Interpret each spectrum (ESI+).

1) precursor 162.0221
88.0217, 72 "C3H6NS+ loss of C2H2O3"
116.0166, 100 "C4H6NOS+ loss of CH2O2"
134.0270, 9 "C4H8NO2S+ loss of CO"
162.0221, 33 "C5H8NO3S+ precursor"
Call: Composition C5H8NO3S+; not identified further. (p = 1.00). It comes off at 0.4 min.

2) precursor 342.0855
61.0112, 11 "C2H5S+"
69.0338, 7 "C4H5O+"
85.0287, 14 "C4H5O2+"
89.0057, 42 "C3H5OS+"
96.0445, 28 "C5H6NO+"
97.0287, 7 "C5H5O2+"
117.0005, 13 "C4H5O2S+"
127.0391, 15 "C6H7O3+"
134.0269, 14 "C4H8NO2S+"
135.0111, 16 "C4H7O3S+"
144.0659, 10 "C6H10NO3+"
145.0494, 6 "C6H9O4+"
146.0275, 12 "C5H8NO2S+"
162.0764, 7 "C6H12NO4+"
163.0062, 47 "C5H7O4S+"
180.0327, 39 "C5H10NO4S+"
192.0327, 14 "C6H10NO4S+"
212.0370, 9 "C9H10NO3S+"
258.0433, 100 "C10H12NO5S+ loss of CH8O4"
278.0696, 9 "C10H16NO6S+ loss of CH2O2 + H2O"
306.0641, 24 "C11H16NO7S+ loss of 2 H2O"
324.0750, 84 "C11H18NO8S+ loss of H2O"
Call: Ion C11H20NO9S+, likely [M+H]+ of C11H19NO9S; structure open. (p = 0.98). It comes off at 0.3 min.
Candidates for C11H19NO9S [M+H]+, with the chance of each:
O=C(O)CSCC(NCC(=O)C(O)C(O)C(O)CO)C(=O)O (in silico) (0.19)
other (0.81)

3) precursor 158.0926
70.0655, 56 "C4H8N+ loss of C2H4N2O2"
71.0495, 3 "C4H7O+ loss of C2H5N3O"
84.0445, 4 "C4H6NO+ loss of C2H6N2O"
84.0808, 3 "C5H10N+ loss of CH2N2O2"
98.0601, 2 "C5H8NO+ loss of CH4N2O"
98.0966, 2
106.9921, 3
112.0871, 46 "C5H10N3+ loss of CH2O2"
112.1121, 3
113.0709, 3 "C5H9N2O+ loss of CH3NO"
115.0867, 4 "C5H11N2O+ loss of HNCO"
125.0028, 3
140.0704, 3
140.1073, 3
141.0659, 3 "C6H9N2O2+ loss of NH3"
158.0926, 100 "C6H12N3O2+ precursor"
Call: Ion C6H12N3O2+, likely [M+H]+ of C6H11N3O2; structure open. (p = 0.95). It comes off at 0.3 min.
Candidates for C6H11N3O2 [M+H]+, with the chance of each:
2-amino-5-(cyanoamino)pentanoic acid, N#CNCCCC(N)C(=O)O (0.30)
NC1=NCCCC(C(=O)O)N1 (0.23)
2-amino-2-(propyliminomethylimino)acetic acid, CCCN=CN=C(N)C(=O)O (0.04)
other (0.43)

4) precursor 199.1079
70.0655, 6 "C4H8N+"
93.0701, 6 "C7H9+"
95.0492, 9 "C6H7O+"
97.0397, 13 "C4H5N2O+"
97.0651, 5 "C6H9O+"
99.0441, 5 "C5H7O2+"
121.0648, 4 "C8H9O+ loss of CH6N2O2"
135.0804, 10
135.0916, 6 "C8H11N2+ loss of CH2O2 + H2O"
137.1074, 100 "C8H13N2+ loss of CH2O3"
139.0752, 6 "C8H11O2+ loss of CH4N2O"
140.0469, 6
153.1025, 7 "C8H13N2O+ loss of CH2O2"
163.0755, 4
163.0870, 8 "C9H11N2O+ loss of 2 H2O"
181.0858, 5
181.0979, 6 "C9H13N2O2+ loss of H2O"
199.1089, 6 "C9H15N2O3+ precursor"
Call: Ion C9H15N2O3+, likely [M+H]+ of C9H14N2O3; structure open. (p = 0.92). It comes off at 0.4 min.

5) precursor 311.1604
84.0810, 58 "C5H10N+"
129.1020, 6 "C6H13N2O+"
130.0864, 97 "C6H12NO2+"
136.0758, 11 "C8H10NO+"
147.1129, 100 "C6H15N2O2+"
165.0546, 42 "C9H9O3+"
182.0812, 11 "C9H12NO3+"
293.1169, 5
311.1620, 16 "C15H23N2O5+ precursor"
Call: Ion C15H23N2O5+, likely [M+H]+ of C15H22N2O5; structure open. (p = 0.91). It comes off at 0.5 min.
Candidates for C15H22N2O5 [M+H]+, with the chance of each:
NCCCCC(NC(Cc1ccc(O)cc1)C(=O)O)C(=O)O (0.28)
NC(CCCCNC(Cc1ccc(O)cc1)C(=O)O)C(=O)O (0.21)
other (0.51)

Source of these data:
Species: Homo sapiens
MS platform: Q Exactive
Material: skin swab
Study: Pharm vs Control Skin study
